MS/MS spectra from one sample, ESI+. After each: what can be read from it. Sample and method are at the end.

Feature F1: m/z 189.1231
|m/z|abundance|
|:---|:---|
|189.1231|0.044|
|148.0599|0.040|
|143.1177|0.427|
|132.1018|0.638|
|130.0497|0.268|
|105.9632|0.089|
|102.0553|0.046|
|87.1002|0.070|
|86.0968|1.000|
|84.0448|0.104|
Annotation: Ion C8H17N2O3+, likely [M+H]+ of C8H16N2O3; structure open. Class: Carboxylic acids and derivatives. (p = 0.99). RT = 0.7 min.
Assigned peaks: 84.0448 C4H6NO+; 86.0968 C5H12N+; 102.0553 C4H8NO2+; 130.0497 C5H8NO3+; 132.1018 C6H14NO2+; 143.1177 C7H15N2O+; 189.1231 C8H17N2O3+ precursor
Candidates for C8H16N2O3 [M+H]+, with the chance of each: Gly-Leu, CC(C)CC(NC(=O)CN)C(=O)O: 30%; Gly-Ile, CCC(C)C(NC(=O)CN)C(=O)O: 7%; other: 63%

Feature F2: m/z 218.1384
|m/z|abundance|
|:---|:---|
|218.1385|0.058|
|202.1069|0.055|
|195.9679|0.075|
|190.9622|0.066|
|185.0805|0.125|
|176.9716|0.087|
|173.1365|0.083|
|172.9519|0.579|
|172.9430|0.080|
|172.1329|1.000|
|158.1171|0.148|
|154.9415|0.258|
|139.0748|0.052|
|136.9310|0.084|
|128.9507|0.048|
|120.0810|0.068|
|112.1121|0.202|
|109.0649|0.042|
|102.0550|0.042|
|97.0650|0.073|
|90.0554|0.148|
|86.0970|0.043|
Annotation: The ion is C10H20NO4+. Class: Carboxylic acids and derivatives. (p = 1.00). RT = 0.7 min.
Assigned peaks: 86.0970 C5H12N+; 90.0554 C3H8NO2+; 97.0650 C6H9O+; 102.0550 C4H8NO2+; 109.0649 C7H9O+; 112.1121 C7H14N+; 120.0810 C8H10N+; 139.0748 C8H11O2+; 158.1171 C8H16NO2+; 172.1329 C9H18NO2+; 202.1069 C9H16NO4+; 218.1385 C10H20NO4+ precursor

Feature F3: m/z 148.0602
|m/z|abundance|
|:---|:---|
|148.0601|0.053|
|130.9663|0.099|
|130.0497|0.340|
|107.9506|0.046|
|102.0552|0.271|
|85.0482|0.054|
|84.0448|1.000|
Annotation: Level 2: glutamic acid | C5H9NO4 | [M+H]+ | C(CC(=O)O)C(N)C(=O)O. (Carboxylic acids and derivatives). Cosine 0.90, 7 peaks. RT = 0.8 min.
Assigned peaks: 84.0448 C4H6NO+; 102.0552 C4H8NO2+; 130.0497 C5H8NO3+; 148.0601 C5H10NO4+ precursor

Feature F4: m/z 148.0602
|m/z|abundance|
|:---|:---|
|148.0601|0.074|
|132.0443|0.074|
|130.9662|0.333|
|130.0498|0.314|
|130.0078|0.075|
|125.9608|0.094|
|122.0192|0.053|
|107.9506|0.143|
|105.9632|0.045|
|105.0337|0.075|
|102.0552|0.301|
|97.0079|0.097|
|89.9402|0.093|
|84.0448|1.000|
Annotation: C5H9NO4, seen as [M+H]+; assigned to glutamic acid, NC(CCC(=O)O)C(=O)O. Class: Carboxylic acids and derivatives. (p = 0.94). RT = 1.2 min.
Assigned peaks: 84.0448 C4H6NO+; 102.0552 C4H8NO2+; 130.0498 C5H8NO3+; 148.0601 C5H10NO4+ precursor
Candidates for C5H9NO4 [M+H]+, with the chance of each: glutamic acid, NC(CCC(=O)O)C(=O)O: 94%; other: 6%

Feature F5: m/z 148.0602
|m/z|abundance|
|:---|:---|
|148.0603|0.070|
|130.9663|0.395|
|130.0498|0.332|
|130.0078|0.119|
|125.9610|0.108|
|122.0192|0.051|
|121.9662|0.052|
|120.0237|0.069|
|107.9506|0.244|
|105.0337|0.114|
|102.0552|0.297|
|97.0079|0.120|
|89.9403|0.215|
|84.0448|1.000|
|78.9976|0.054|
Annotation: C5H9NO4, seen as [M+H]+; assigned to glutamic acid, NC(CCC(=O)O)C(=O)O. Class: Carboxylic acids and derivatives. (p = 0.94). RT = 1.4 min.
Assigned peaks: 84.0448 C4H6NO+; 102.0552 C4H8NO2+; 130.0498 C5H8NO3+; 148.0603 C5H10NO4+ precursor
Candidates for C5H9NO4 [M+H]+, with the chance of each: glutamic acid, NC(CCC(=O)O)C(=O)O: 94%; other: 6%

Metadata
Organism: Homo sapiens
Acquired on: Q Exactive
Study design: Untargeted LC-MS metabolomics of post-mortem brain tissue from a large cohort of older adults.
Sample metadata: material: brain tissue
Project: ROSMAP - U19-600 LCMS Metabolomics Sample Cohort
Tags: brain
